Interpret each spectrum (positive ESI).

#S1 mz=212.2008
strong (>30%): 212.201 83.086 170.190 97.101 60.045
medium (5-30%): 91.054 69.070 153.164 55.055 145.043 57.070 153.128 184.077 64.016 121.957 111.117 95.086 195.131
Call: The ion is C13H26NO+. Eluted at 462 s.

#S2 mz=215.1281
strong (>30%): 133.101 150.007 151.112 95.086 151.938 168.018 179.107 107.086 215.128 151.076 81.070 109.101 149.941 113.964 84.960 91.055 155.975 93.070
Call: Main product ions: 151.112 C10H15O+, 133.101 C10H13+. Likely formula C11H18O4 ([M+H]+, ion C11H19O4+). Eluted at 490 s.

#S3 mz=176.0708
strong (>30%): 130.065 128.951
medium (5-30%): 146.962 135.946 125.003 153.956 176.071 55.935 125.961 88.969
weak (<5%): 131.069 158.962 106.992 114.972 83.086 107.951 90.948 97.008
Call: C10H9NO2, seen as [M+H]+; assigned to Indole-3-acetic acid, O=C(O)Cc1c[nH]c2ccccc12. Likely class: Indoles and derivatives. Eluted at 494 s.
Chance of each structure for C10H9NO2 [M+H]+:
- 0.90 Indole-3-acetic acid, O=C(O)Cc1c[nH]c2ccccc12
- 0.10 something else

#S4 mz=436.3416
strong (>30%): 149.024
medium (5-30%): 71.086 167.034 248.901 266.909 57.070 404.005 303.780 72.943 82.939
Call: Likely formula C26H42O4 ([M+NH4]+, ion C26H46NO4+). Eluted at 497 s.
Chance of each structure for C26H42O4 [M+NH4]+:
- 0.11 Dinonyl phthalate, CCCCCCCCCOC(=O)c1ccccc1C(=O)OCCCCCCCCC
- 0.05 Octyl decyl phthalate, CCCCCCCCCCOC(=O)c1ccccc1C(=O)OCCCCCCCC
- 0.04 1-O-heptyl 2-O-undecyl benzene-1,2-dicarboxylate, CCCCCCCCCCCOC(=O)c1ccccc1C(=O)OCCCCCCC
- 0.03 bis(2-ethylheptyl) benzene-1,2-dicarboxylate, CCCCCC(CC)COC(=O)c1ccccc1C(=O)OCC(CC)CCCCC
- 0.77 something else

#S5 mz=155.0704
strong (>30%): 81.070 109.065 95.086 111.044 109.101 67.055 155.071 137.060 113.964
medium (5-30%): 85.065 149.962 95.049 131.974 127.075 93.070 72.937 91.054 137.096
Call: Main product ions: 109.065 C7H9O+, 81.070 C6H9+. The ion is C8H11O3+. Eluted at 511 s.

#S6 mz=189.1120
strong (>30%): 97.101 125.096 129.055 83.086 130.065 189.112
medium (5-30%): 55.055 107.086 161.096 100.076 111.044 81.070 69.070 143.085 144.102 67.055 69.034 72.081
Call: Likely formula C9H16O4 ([M+H]+, ion C9H17O4+). Eluted at 512 s.
Chance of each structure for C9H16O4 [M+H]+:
- 0.30 Azelaic acid, O=C(O)CCCCCCCC(=O)O
- 0.70 something else

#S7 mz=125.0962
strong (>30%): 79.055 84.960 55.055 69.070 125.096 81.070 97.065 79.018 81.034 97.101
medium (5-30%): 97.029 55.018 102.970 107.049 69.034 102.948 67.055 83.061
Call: The ion is C8H13O+. May be an in-source fragment. Eluted at 514 s.

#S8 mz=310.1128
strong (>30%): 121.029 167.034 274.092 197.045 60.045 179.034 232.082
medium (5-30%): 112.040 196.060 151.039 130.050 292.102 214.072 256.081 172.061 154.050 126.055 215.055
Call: Fragments: 167.034 C8H7O4+, 121.029 C7H5O2+. [M+H]+ of N-acetylneuraminate (C11H19NO9); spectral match. O=C(O)C1(O)CC(O)C(N=C(C)O)C(C(O)C(O)CO)O1 Ambiguous: Aceneuramic acid (CC(=O)NC(C(O)CC(=O)C(=O)O)C(O)C(O)C(O)CO) fits too. Eluted at 517 s.

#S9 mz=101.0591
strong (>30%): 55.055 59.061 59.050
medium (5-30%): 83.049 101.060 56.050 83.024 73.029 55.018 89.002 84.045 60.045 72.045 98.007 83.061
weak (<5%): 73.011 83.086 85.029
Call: Likely formula C5H8O2 ([M+H]+, ion C5H9O2+). Eluted at 519 s.
Chance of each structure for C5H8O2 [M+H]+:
- 0.25 5-valerolactone, O=C1CCCCO1
- 0.11 pent-2-enoic acid, CCC=CC(=O)O
- 0.03 4-ethyloxetan-2-one, CCC1CC(=O)O1
- 0.03 Cyclobutanecarboxylic acid, O=C(O)C1CCC1
- 0.58 something else

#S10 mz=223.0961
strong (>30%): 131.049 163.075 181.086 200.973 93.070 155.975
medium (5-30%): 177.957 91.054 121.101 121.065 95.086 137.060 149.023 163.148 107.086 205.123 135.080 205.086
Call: The ion is C12H15O4+. May be an in-source fragment. Eluted at 522 s.

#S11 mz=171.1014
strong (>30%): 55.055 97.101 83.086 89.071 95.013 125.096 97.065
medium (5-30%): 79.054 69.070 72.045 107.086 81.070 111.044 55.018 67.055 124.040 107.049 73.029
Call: The ion is C9H15O3+. Eluted at 529 s.

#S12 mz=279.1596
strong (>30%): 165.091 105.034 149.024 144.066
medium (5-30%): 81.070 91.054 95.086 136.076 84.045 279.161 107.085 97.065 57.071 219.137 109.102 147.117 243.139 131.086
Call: Likely formula C16H22O4 ([M+H]+, ion C16H23O4+). Eluted at 530 s.
Chance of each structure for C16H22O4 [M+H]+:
- 0.12 alpha-Cehc, Cc1c(C)c2c(c(C)c1O)CCC(C)(CCC(=O)O)O2
- 0.12 alpha-tocopheronolactone, Cc1c(C)c(O)c(CCC2(C)CCC(=O)O2)c(C)c1O
- 0.76 something else

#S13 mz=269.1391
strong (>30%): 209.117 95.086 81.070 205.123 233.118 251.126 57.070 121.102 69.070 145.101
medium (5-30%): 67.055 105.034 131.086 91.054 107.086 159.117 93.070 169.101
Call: The ion is C14H21O5+. Eluted at 530 s.

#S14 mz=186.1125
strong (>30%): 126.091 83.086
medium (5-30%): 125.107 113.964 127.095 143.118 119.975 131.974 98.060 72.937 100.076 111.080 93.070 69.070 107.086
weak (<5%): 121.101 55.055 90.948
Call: The ion is C9H16NO3+. Eluted at 535 s.

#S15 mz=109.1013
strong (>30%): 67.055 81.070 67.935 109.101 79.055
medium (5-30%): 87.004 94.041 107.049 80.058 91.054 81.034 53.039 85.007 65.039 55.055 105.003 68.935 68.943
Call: The ion is C8H13+. Eluted at 537 s.
Chance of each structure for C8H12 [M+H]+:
- 0.06 4-Vinylcyclohexene, C=CC1CC=CCC1
- 0.04 1,3-Octadiene, C1=CCCCCC=C1
- 0.90 something else

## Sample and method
Sample origin: Homo sapiens
Mass spectrometer: Q Exactive
Preparation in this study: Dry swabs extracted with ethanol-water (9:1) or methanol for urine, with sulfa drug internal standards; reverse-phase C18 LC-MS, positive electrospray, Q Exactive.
Material: urine
Clinical group: healthy
Method: C18 positive ESI, Q Exactive
Extract: methanol
Study: Amerindians UrbanizationGradient
